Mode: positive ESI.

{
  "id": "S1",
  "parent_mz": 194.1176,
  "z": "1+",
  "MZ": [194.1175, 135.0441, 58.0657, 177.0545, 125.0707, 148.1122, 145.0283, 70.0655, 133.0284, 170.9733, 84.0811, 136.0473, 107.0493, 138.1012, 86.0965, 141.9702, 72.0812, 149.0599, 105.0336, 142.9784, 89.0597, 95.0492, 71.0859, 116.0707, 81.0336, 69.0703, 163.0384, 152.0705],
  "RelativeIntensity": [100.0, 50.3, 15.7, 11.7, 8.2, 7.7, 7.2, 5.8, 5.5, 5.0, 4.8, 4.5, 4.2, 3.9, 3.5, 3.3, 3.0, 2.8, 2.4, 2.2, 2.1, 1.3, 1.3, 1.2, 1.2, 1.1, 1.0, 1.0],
  "assignment": ["C11H16NO2+ (precursor)", "C8H7O2+ loss of C3H9N", "C3H8N+", "", "", "C10H14N+ loss of CH2O2", "", "C4H8N+", "", "", "C5H10N+", "", "C7H7O+ loss of C4H9NO", "", "C5H12N+", "", "C4H10N+", "C9H9O2+ loss of C2H7N", "C7H5O+ loss of C4H11NO", "", "", "", "", "", "", "", "", ""]
}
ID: Ion formula C11H16NO2+; adduct and structure open. Estimated probability 1.00. RT = 0.7 min.
Ranked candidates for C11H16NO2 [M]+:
(4-carboxyphenyl)methyl-trimethylazanium, C[N+](C)(C)Cc1ccc(C(=O)O)cc1 30%
(3-carboxyphenyl)methyl-trimethylazanium, C[N+](C)(C)Cc1cccc(C(=O)O)c1 4%
other 66%

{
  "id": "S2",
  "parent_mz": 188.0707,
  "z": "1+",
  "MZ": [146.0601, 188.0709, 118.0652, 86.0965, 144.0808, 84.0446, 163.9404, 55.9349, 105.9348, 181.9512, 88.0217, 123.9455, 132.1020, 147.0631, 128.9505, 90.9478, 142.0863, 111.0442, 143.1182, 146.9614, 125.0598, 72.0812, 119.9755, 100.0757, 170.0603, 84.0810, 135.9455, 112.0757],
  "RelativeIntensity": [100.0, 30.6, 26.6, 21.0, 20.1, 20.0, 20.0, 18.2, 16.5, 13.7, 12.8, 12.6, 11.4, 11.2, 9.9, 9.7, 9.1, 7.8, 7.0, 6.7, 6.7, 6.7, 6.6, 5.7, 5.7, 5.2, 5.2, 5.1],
  "assignment": ["C9H8NO+ loss of C2H2O", "C11H10NO2+ (precursor)", "C8H8N+ loss of C3H2O2", "", "C10H10N+ loss of CO2", "C4H6NO+", "", "", "", "", "", "", "", "", "", "", "", "C6H7O2+ loss of C5H3N", "", "", "", "", "", "", "C11H8NO+ loss of H2O", "", "", ""]
}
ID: Ion formula C11H10NO2+; adduct and structure open. Possibly formed in the source. Estimated probability 0.99. RT = 0.8 min

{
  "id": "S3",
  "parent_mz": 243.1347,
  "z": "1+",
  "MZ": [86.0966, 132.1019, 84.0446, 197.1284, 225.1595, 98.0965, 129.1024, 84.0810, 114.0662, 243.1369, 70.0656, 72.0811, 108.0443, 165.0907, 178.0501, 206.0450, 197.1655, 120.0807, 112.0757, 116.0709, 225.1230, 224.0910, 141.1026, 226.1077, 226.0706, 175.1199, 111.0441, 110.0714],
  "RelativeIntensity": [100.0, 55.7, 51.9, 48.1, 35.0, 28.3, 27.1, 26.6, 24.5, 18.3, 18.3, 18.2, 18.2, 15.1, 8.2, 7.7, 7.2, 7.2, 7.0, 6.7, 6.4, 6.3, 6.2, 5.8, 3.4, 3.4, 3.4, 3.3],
  "assignment": ["C5H12N+", "C6H14NO2+", "C4H6NO+", "C10H17N2O2+ loss of CH2O2", "", "C6H12N+", "C6H13N2O+", "C5H10N+", "", "C11H19N2O4+ (precursor)", "C4H8N+", "C4H10N+", "C6H6NO+", "C10H13O2+ loss of CH6N2O2", "", "", "", "C8H10N+", "C6H10NO+", "", "C11H17N2O3+ loss of H2O", "", "C7H13N2O+", "C11H16NO4+ loss of NH3", "", "", "", ""]
}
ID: Ion formula C11H19N2O4+; adduct and structure open. Estimated probability 1.00. RT = 0.7 min

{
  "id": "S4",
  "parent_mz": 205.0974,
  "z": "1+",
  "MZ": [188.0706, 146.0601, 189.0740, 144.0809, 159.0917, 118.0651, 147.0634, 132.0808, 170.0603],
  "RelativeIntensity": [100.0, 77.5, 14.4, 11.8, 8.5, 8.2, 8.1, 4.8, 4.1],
  "assignment": ["C11H10NO2+ loss of NH3", "C9H8NO+ loss of C2H5NO", "", "C10H10N+ loss of CH3NO2", "C10H11N2+ loss of CH2O2", "C8H8N+ loss of C3H5NO2", "", "C9H10N+ loss of C2H3NO2", "C11H8NO+ loss of H2O + NH3"]
}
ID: C11H12N2O2, seen as [M+H]+. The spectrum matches Tryptophan, NC(Cc1c[nH]c2ccccc12)C(=O)O (MSI level 2). Could also be O=C(O)CNCc1c[nH]c2ccccc12. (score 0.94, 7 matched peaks). RT = 0.9 min

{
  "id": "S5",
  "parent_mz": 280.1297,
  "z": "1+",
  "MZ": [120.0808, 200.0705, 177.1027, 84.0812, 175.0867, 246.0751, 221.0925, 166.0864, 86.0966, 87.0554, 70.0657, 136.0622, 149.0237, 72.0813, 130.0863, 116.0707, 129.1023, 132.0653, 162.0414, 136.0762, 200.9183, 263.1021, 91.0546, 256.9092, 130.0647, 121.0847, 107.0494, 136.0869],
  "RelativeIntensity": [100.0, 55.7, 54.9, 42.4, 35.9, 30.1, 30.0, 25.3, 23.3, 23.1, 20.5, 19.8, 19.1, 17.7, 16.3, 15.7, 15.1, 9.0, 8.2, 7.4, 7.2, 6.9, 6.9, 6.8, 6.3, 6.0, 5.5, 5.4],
  "assignment": ["C8H10N+", "C12H10NO2+ loss of CH8N2O2", "C10H13N2O+", "C5H10N+", "C10H11N2O+", "", "C11H13N2O3+ loss of C2H5NO", "C9H12NO2+", "C5H12N+", "C3H7N2O+", "C4H8N+", "", "C8H5O3+", "C4H10N+", "C6H12NO2+", "", "", "", "", "", "", "C13H15N2O4+ loss of NH3", "C7H7+", "", "C9H8N+", "", "C7H7O+", "C7H10N3+"]
}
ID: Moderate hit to asparaginyl-phenylalanine, NC(=O)CC(N)C(=O)NC(Cc1ccccc1)C(=O)O; C13H17N3O4 as [M+H]+. The formula is firmer than the structure. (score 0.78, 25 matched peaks). RT = 0.8 min

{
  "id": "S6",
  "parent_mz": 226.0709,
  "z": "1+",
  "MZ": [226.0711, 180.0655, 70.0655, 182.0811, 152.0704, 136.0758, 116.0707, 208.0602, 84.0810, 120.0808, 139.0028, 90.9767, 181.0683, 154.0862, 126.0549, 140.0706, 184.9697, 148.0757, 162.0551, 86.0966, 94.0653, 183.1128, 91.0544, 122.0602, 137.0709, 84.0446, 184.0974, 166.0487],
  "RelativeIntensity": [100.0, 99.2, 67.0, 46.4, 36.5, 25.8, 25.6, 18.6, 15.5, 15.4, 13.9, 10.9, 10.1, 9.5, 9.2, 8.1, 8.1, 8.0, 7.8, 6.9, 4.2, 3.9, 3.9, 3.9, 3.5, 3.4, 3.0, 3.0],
  "assignment": ["C10H12NO5+ (precursor)", "C9H10NO3+ loss of CH2O2", "C4H8N+", "C9H12NO3+ loss of CO2", "C8H10NO2+ loss of C2H2O3", "C8H10NO+ loss of C2H2O4", "", "C10H10NO4+ loss of H2O", "", "C8H10N+", "", "", "", "C8H12NO2+ loss of C2O3", "C6H8NO2+", "C7H10NO2+ loss of C3H2O3", "", "C9H10NO+ loss of CH2O4", "C9H8NO2+ loss of CH2O2 + H2O", "", "C6H8N+", "", "", "", "", "", "", ""]
}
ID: C10H12NO5+; most likely C10H11NO5 as [M+H]+. No structure assigned. Estimated probability 0.84. RT = 0.8 min

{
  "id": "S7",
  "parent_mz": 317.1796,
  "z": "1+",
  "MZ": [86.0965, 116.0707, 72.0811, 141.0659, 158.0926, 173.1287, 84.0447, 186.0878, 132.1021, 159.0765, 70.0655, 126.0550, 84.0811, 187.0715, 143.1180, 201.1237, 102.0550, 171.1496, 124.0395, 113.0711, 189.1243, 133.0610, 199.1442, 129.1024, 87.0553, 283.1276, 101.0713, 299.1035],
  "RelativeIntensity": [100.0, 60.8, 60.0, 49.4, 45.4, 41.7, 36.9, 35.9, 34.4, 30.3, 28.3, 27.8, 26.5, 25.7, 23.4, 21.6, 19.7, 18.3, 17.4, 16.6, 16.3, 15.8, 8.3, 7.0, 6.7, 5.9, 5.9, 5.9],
  "assignment": ["C5H12N+", "C5H10NO2+", "C4H10N+", "C6H9N2O2+", "C6H12N3O2+", "C8H17N2O2+", "C4H6NO+", "C7H12N3O3+", "C6H14NO2+", "C6H11N2O3+", "C4H8N+", "C6H8NO2+", "C5H10N+", "C7H11N2O4+", "C7H15N2O+", "C9H17N2O3+", "C4H8NO2+", "C9H19N2O+", "C6H6NO2+", "C5H9N2O+", "C8H17N2O3+", "C4H9N2O3+", "C10H19N2O2+", "C6H13N2O+", "C3H7N2O+", "", "C4H9N2O+", ""]
}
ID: C13H25N4O5+; most likely C13H24N4O5 as [M+H]+. No structure assigned. Estimated probability 0.95. RT = 0.8 min

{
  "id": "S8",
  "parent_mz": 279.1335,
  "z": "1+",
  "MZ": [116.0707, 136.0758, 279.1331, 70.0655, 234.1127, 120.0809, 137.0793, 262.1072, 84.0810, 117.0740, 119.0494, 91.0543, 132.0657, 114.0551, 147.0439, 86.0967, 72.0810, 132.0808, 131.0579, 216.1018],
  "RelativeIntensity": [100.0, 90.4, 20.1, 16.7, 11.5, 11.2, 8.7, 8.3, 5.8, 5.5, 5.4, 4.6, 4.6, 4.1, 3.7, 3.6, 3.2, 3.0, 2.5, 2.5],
  "assignment": ["C5H10NO2+ (piece *N1CCCC1C(=O)O)", "C8H10NO+ tyrosine immonium", "C14H19N2O4+ (precursor)", "C4H8N+ pyrrolinium (proline/pyrrolidine immonium)", "C13H16NO3+ loss of CH3NO", "C8H10N+ phenylalanine immonium", "", "C14H16NO4+ loss of NH3", "C5H10N+", "", "C8H7O+", "C7H7+ benzyl/tropylium", "C5H10NO3+", "C5H8NO2+ (piece *N1CCCC1C(=O)O)", "C9H7O2+", "C5H12N+", "C4H10N+", "C9H10N+", "", "C13H14NO2+ loss of CH5NO2"]
}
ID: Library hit: tyrosyl-proline; C14H18N2O4; [M+H]+; NC(Cc1ccc(O)cc1)C(=O)N1CCCC1C(=O)O. RT = 0.6 min

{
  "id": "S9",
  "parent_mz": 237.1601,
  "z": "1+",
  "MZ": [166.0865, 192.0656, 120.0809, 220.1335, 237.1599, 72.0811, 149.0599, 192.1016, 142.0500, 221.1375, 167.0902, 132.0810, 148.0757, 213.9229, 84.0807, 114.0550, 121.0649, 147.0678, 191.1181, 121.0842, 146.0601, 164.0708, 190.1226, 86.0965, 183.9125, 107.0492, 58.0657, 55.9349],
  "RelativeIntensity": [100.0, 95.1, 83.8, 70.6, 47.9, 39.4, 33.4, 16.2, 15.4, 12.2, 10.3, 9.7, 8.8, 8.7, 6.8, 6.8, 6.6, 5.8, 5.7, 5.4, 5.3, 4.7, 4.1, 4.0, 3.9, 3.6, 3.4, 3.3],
  "assignment": ["C9H12NO2+ loss of C4H9N", "", "C8H10N+", "C13H18NO2+ loss of NH3", "C13H21N2O2+ (precursor)", "C4H10N+", "C9H9O2+ loss of C4H12N2", "C11H14NO2+ loss of C2H7N", "", "", "", "C9H10N+", "C9H10NO+ loss of C4H11NO", "", "C5H10N+", "C5H8NO2+", "C8H9O+", "", "C11H15N2O+ loss of C2H6O", "", "", "C9H10NO2+ loss of C4H11N", "C12H16NO+ loss of CH5NO", "C5H12N+", "", "", "", ""]
}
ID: C13H21N2O2+; most likely C13H20N2O2 as [M+H]+. No structure assigned. Estimated probability 0.97. RT = 0.9 min.
Ranked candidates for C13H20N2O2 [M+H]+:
N-(4-aminobutyl)-3-(2-hydroxyphenyl)propanamide, NCCCCNC(=O)CCc1ccccc1O 19%
N-(4-aminobutyl)-3-(4-hydroxyphenyl)propanimidic acid, NCCCCNC(=O)CCc1ccc(O)cc1 18%
other 63%

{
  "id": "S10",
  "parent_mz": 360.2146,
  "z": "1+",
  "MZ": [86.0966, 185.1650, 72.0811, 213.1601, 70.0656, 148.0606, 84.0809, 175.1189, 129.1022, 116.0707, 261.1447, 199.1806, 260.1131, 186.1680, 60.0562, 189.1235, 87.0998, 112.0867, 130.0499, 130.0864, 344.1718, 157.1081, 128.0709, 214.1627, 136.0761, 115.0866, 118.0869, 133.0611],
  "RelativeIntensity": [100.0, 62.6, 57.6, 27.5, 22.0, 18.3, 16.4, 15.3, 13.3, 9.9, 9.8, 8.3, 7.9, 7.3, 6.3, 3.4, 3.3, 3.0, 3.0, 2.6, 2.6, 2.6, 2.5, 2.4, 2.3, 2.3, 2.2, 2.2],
  "assignment": ["C5H12N+", "C10H21N2O+", "C4H10N+", "C11H21N2O2+", "C4H8N+", "C5H10NO4+", "C5H10N+", "", "C6H13N2O+", "C5H10NO2+", "C11H21N2O5+ loss of C5H9NO", "C11H23N2O+", "C11H18NO6+", "", "", "", "", "", "", "", "", "", "", "", "", "", "", ""]
}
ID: C16H30N3O6+; most likely C16H29N3O6 as [M+H]+. No structure assigned. Estimated probability 0.96. RT = 0.7 min.
Ranked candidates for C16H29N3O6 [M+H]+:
Leu-Val-Glu, CC(C)CC(N)C(=O)NC(C(=O)NC(CCC(=O)O)C(=O)O)C(C)C 8%
Val-Leu-Glu, CC(C)CC(NC(=O)C(N)C(C)C)C(=O)NC(CCC(=O)O)C(=O)O 6%
other 86%

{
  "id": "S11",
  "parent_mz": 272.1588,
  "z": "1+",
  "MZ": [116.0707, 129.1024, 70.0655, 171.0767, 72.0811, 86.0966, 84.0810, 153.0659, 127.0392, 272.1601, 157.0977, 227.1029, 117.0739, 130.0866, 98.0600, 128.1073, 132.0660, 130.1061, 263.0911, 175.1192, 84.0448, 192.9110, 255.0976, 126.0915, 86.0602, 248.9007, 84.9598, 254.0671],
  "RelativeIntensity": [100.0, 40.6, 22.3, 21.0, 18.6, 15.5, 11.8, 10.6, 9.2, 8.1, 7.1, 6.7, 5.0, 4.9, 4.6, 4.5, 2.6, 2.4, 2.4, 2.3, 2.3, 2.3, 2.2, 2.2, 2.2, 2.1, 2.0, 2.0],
  "assignment": ["C5H10NO2+", "C6H13N2O+", "C4H8N+", "C7H11N2O3+", "C4H10N+", "C5H12N+", "C5H10N+", "C7H9N2O2+", "C6H7O3+", "C12H22N3O4+ (precursor)", "C7H13N2O2+", "C10H15N2O4+ loss of C2H7N", "", "C6H12NO2+", "C5H8NO+", "C7H14NO+", "", "", "", "", "", "", "", "", "", "", "", ""]
}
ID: C12H22N3O4+; most likely C12H21N3O4 as [M+H]+. No structure assigned. Estimated probability 0.99. RT = 0.6 min.
Ranked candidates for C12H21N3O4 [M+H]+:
Gly-Val-Pro, CC(C)C(NC(=O)CN)C(=O)N1CCCC1C(=O)O 13%
CCC(C)C(NC(N)=O)C(=O)N1CCCC1C(=O)O (in silico) 4%
other 83%

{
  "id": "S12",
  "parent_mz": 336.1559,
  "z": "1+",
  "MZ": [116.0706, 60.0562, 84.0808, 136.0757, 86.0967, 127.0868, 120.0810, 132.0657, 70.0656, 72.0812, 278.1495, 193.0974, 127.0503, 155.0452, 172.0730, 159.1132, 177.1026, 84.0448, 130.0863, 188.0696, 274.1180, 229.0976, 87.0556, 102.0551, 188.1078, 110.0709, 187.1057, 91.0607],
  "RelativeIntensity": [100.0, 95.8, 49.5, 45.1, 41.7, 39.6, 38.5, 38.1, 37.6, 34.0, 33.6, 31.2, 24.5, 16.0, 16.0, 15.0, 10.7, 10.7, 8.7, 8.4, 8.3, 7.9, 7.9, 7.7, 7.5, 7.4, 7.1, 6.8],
  "assignment": ["C5H10NO2+", "", "C5H10N+", "C8H10NO+", "C5H12N+", "C6H11N2O+", "C8H10N+", "C5H10NO3+", "C4H8N+", "C4H10N+", "C14H20N3O3+ loss of C2H2O2", "C10H13N2O2+", "C5H7N2O2+", "C6H7N2O3+", "", "C7H15N2O2+", "C10H13N2O+", "C4H6NO+", "C6H12NO2+", "C11H10NO2+", "C14H16N3O3+ loss of C2H6O2", "C13H13N2O2+", "C3H7N2O+", "C4H8NO2+", "C12H14NO+", "C5H8N3+", "", ""]
}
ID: C16H22N3O5+; most likely C16H21N3O5 as [M+H]+. No structure assigned. Estimated probability 0.94. RT = 0.8 min.
Ranked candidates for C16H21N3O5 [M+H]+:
Gly-Tyr-Pro, NCC(=O)NC(Cc1ccc(O)cc1)C(=O)N1CCCC1C(=O)O 48%
other 52%

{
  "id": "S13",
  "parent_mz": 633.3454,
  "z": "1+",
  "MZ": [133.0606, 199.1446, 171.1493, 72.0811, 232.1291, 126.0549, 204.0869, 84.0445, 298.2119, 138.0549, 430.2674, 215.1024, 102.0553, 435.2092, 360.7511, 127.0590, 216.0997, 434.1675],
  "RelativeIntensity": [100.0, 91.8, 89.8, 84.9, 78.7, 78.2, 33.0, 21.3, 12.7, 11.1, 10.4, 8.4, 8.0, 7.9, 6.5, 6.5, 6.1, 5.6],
  "assignment": ["C4H9N2O3+", "C10H19N2O2+", "C9H19N2O+", "C4H10N+", "C9H18N3O4+", "C6H8NO2+", "", "C4H6NO+", "C15H28N3O3+", "C7H8NO2+", "C19H36N5O6+", "C9H15N2O4+", "C4H8NO2+", "C17H31N4O9+", "", "", "", "C18H28NO11+"]
}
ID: C27H49N6O11+; most likely C27H48N6O11 as [M+H]+. No structure assigned. Likely class: Saccharolipids. Estimated probability 0.99. RT = 0.7 min.
Ranked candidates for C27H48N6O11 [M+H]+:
CC(=O)NC1C(NC(=O)CC(NC(=O)C(NC(=O)C(NC(=O)C(N)C(C)C)C(C)C)C(C)C)C(=O)O)OC(CO)C(O)C1O (in silico) 19%
other 81%

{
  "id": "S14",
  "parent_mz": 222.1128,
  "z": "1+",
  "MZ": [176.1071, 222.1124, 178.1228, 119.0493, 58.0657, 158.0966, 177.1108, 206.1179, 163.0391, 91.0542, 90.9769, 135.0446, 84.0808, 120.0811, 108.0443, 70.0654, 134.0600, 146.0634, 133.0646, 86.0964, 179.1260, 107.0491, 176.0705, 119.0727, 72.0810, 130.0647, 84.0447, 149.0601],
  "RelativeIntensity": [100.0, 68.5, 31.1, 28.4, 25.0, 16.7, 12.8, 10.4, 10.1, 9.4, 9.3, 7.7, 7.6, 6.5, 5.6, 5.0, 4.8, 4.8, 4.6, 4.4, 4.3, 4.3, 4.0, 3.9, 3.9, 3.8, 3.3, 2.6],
  "assignment": ["C11H14NO+ loss of CH2O2", "C12H16NO3+ (precursor)", "C11H16NO+ loss of CO2", "C8H7O+", "C3H8N+", "C11H12N+ loss of CH2O2 + H2O", "", "", "C9H7O3+ loss of C3H9N", "C7H7+", "", "C8H7O2+ loss of C4H9NO", "C5H10N+", "C8H10N+", "C6H6NO+", "C4H8N+", "C8H8NO+ loss of C4H8O2", "", "C9H9O+ loss of C3H7NO2", "C5H12N+", "", "C7H7O+", "C10H10NO2+ loss of C2H6O", "", "", "", "", ""]
}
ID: C12H16NO3+; most likely C12H15NO3 as [M+H]+. No structure assigned. Estimated probability 0.90. RT = 0.7 min

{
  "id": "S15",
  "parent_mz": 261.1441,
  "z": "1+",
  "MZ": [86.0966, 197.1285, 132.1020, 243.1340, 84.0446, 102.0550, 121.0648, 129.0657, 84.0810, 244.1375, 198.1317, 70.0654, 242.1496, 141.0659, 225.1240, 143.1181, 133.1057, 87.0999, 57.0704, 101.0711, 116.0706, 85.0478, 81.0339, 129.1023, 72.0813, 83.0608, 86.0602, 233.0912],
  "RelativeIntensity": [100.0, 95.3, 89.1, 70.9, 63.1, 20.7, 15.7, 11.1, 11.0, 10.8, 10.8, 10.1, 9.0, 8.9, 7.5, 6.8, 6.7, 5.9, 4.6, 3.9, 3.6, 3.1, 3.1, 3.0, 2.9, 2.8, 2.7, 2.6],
  "assignment": ["C5H12N+", "C10H17N2O2+ loss of CH2O2 + H2O", "C6H14NO2+", "C11H19N2O4+ loss of H2O", "C4H6NO+", "C4H8NO2+", "C8H9O+", "C5H9N2O2+", "C5H10N+", "", "", "C4H8N+", "", "C6H9N2O2+", "C11H17N2O3+ loss of 2 H2O", "C7H15N2O+", "", "", "C4H9+", "", "", "", "", "", "", "", "", ""]
}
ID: C11H21N2O5+; most likely C11H20N2O5 as [M+H]+. No structure assigned. Estimated probability 0.97. RT = 0.7 min.
Ranked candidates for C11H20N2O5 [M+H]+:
glutamylisoleucine, CCC(C)C(NC(=O)C(N)CCC(=O)O)C(=O)O 43%
Glu-Leu, CC(C)CC(NC(=O)C(N)CCC(=O)O)C(=O)O 3%
gamma-Glu-Ile, CCC(C)C(NC(=O)CCC(N)C(=O)O)C(=O)O 3%
other 51%

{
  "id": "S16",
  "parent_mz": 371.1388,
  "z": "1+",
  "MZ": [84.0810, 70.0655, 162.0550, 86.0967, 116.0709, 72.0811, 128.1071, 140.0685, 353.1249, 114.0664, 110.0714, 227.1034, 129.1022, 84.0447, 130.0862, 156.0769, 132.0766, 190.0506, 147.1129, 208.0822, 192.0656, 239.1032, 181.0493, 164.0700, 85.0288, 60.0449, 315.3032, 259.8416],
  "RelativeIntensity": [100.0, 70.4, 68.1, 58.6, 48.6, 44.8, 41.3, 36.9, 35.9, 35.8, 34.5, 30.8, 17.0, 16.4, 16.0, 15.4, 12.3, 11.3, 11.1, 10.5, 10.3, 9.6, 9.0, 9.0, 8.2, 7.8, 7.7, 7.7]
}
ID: Unassigned. RT = 0.6 min

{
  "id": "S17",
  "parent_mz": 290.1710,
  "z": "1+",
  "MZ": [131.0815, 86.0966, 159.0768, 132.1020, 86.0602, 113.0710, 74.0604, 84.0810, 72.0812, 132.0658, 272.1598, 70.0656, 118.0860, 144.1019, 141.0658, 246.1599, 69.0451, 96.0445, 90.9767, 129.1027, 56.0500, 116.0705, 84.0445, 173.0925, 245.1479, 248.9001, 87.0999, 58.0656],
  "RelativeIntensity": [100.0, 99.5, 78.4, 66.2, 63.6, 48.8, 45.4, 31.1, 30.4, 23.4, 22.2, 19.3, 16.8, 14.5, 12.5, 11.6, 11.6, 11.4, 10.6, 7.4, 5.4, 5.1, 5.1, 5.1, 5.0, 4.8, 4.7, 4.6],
  "assignment": ["C5H11N2O2+", "C5H12N+", "C6H11N2O3+", "C6H14NO2+", "C4H8NO+", "C5H9N2O+", "C3H8NO+", "C5H10N+", "C4H10N+", "C5H10NO3+", "C12H22N3O4+ loss of H2O", "C4H8N+", "C5H12NO2+", "C7H14NO2+", "C6H9N2O2+", "", "C3H5N2+", "C5H6NO+", "", "C6H13N2O+", "C3H6N+", "C5H10NO2+", "C4H6NO+", "C7H13N2O3+", "", "", "", "C3H8N+"]
}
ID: C12H24N3O5+; most likely C12H23N3O5 as [M+H]+. No structure assigned. Estimated probability 0.95. RT = 0.7 min.
Ranked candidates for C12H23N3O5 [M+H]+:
Thr-Gly-Leu, CC(C)CC(NC(=O)CNC(=O)C(N)C(C)O)C(=O)O 28%
Thr-Gly-Ile, CCC(C)C(NC(=O)CNC(=O)C(N)C(C)O)C(=O)O 13%
other 59%

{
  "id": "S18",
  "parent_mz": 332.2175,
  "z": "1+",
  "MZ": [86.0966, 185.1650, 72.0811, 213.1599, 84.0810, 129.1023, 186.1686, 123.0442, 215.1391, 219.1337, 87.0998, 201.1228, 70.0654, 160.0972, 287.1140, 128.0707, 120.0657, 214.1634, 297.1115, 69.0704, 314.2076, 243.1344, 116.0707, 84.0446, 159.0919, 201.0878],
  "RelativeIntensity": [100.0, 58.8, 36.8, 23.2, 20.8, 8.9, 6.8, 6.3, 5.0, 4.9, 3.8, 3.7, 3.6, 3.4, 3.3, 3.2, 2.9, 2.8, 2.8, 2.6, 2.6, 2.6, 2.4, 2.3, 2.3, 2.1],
  "assignment": ["C5H12N+", "C10H21N2O+", "C4H10N+", "C11H21N2O2+", "C5H10N+", "C6H13N2O+", "", "C7H7O2+", "C10H19N2O3+", "C9H19N2O4+", "", "", "", "", "", "", "", "", "", "", "", "", "", "", "", ""]
}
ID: C15H30N3O5+; most likely C15H29N3O5 as [M+H]+. No structure assigned. Estimated probability 0.98. RT = 0.7 min.
Ranked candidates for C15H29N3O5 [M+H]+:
Leu-Val-Thr, CC(C)CC(N)C(=O)NC(C(=O)NC(C(=O)O)C(C)O)C(C)C 9%
Ile-Val-Thr, CCC(C)C(N)C(=O)NC(C(=O)NC(C(=O)O)C(C)O)C(C)C 3%
other 88%

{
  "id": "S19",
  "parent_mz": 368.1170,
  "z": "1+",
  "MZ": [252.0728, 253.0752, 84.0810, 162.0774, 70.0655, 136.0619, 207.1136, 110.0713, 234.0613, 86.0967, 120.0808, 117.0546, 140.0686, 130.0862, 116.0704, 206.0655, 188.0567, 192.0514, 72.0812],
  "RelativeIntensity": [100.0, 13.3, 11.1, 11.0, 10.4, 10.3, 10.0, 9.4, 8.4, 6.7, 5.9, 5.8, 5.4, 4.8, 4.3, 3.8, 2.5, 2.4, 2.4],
  "assignment": ["C9H10N5O4+", "", "C5H10N+", "C7H8N5+", "C4H8N+", "C5H6N5+", "C11H15N2O2+", "C5H8N3+", "", "C5H12N+", "C8H10N+", "C5H9O3+", "", "C6H12NO2+", "C5H10NO2+", "", "", "", ""]
}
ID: C14H18N5O7+; most likely C14H17N5O7 as [M+H]+. No structure assigned. Estimated probability 0.96. RT = 0.7 min.
Ranked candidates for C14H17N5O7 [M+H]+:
O=C(O)CC(Nc1ncnc2c1ncn2C1CC(O)C(CO)O1)C(=O)O (in silico) 21%
other 79%

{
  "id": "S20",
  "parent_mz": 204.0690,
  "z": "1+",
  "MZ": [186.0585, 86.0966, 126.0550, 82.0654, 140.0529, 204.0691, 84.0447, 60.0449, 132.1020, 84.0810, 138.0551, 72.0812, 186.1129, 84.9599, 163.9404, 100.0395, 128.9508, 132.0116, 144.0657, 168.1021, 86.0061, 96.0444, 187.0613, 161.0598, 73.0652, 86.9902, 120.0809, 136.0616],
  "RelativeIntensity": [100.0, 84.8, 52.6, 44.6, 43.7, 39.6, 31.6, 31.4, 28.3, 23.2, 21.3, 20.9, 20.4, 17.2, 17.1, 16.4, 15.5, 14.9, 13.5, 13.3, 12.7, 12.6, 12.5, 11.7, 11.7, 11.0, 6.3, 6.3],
  "assignment": ["C8H12NO2S+ loss of H2O", "C5H12N+", "C6H8NO2+ loss of C2H6OS", "C5H8N+", "C7H10NS+ loss of CH2O2 + H2O", "C8H14NO3S+ (precursor)", "C4H6NO+", "C2H6NO+", "C6H14NO2+ loss of C2OS", "C5H10N+", "C7H8NO2+ loss of CH6OS", "C4H10N+", "", "", "", "C4H6NO2+", "", "C4H6NO2S+ loss of C4H8O", "C6H10NO3+ loss of C2H4S", "", "C3H4NS+", "C5H6NO+", "", "", "C4H9O+", "C3H3OS+", "C8H10N+ loss of H4O3S", ""]
}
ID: Ion formula C8H14NO3S+; adduct and structure open. Estimated probability 0.97. RT = 0.7 min

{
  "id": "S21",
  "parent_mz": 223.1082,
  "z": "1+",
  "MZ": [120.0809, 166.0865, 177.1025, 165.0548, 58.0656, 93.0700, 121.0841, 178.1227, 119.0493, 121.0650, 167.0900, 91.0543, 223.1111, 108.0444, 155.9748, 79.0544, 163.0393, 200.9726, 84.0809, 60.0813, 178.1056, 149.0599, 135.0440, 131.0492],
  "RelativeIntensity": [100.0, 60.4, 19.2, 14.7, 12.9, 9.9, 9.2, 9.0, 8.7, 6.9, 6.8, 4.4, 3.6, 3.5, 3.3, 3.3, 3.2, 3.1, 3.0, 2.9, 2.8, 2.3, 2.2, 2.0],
  "assignment": ["C8H10N+ phenylalanine immonium", "C9H12NO2+ (piece *NC(Cc1ccccc1)C(=O)O)", "C10H13N2O+ loss of CH2O2", "C9H9O3+ loss of C2H6N2", "C3H8N+", "C7H9+ (piece *Cc1ccccc1)", "", "", "C8H7O+", "C8H9O+", "", "C7H7+ benzyl/tropylium", "", "C6H6NO+", "", "C6H7+ (piece *c1ccccc1)", "C9H7O3+ loss of C2H8N2", "", "C5H10N+", "C3H10N+", "", "C9H9O2+ (piece *C(Cc1ccccc1)C(=O)O)", "C8H7O2+ loss of C3H8N2O", "C9H7O+ loss of C2H8N2O2"]
}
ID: Glycyl-L-phenylalanine, C11H14N2O3, [M+H]+, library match (level 2). SMILES NCC(=O)NC(Cc1ccccc1)C(=O)O. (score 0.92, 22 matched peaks). RT = 0.8 min

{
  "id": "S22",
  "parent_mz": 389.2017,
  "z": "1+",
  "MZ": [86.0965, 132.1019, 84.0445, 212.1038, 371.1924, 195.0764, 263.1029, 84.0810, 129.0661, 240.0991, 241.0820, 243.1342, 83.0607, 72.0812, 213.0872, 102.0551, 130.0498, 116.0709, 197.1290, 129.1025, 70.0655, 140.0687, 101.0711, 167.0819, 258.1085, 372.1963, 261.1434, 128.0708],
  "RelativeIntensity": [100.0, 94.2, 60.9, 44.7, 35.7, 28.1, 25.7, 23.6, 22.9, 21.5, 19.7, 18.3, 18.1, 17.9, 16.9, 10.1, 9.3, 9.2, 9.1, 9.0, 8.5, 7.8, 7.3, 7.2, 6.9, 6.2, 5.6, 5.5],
  "assignment": ["C5H12N+", "C6H14NO2+", "C4H6NO+", "C9H14N3O3+", "C16H27N4O6+ loss of H2O", "C9H11N2O3+", "C13H15N2O4+", "C5H10N+", "C5H9N2O2+", "", "C10H13N2O5+", "C11H19N2O4+", "C4H7N2+", "C4H10N+", "C9H13N2O4+", "C4H8NO2+", "C5H8NO3+", "C5H10NO2+", "C10H17N2O2+", "C6H13N2O+", "C4H8N+", "", "C4H9N2O+", "C8H11N2O2+", "C10H16N3O5+", "", "C11H21N2O5+", "C6H10NO2+"]
}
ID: C16H29N4O7+; most likely C16H28N4O7 as [M+H]+. No structure assigned. Likely class: Carboxylic acids and derivatives. Estimated probability 0.98. RT = 0.9 min.
Ranked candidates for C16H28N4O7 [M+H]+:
Gln-Glu-Leu, CC(C)CC(NC(=O)C(CCC(=O)O)NC(=O)C(N)CCC(N)=O)C(=O)O 34%
Gln-Glu-Ile, CCC(C)C(NC(=O)C(CCC(=O)O)NC(=O)C(N)CCC(N)=O)C(=O)O 9%
Glu-Gln-Leu, CC(C)CC(NC(=O)C(CCC(N)=O)NC(=O)C(N)CCC(=O)O)C(=O)O 8%
other 49%

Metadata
Organism: Mus musculus
Acquired on: Q Exactive
Study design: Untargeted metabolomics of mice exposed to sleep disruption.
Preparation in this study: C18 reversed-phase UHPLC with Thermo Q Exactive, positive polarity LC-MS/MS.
Treatment: sleep disruption (group not specified)
Method: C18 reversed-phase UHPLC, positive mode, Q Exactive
Strain: C57BL/6N
Study: ONR MouseStudy
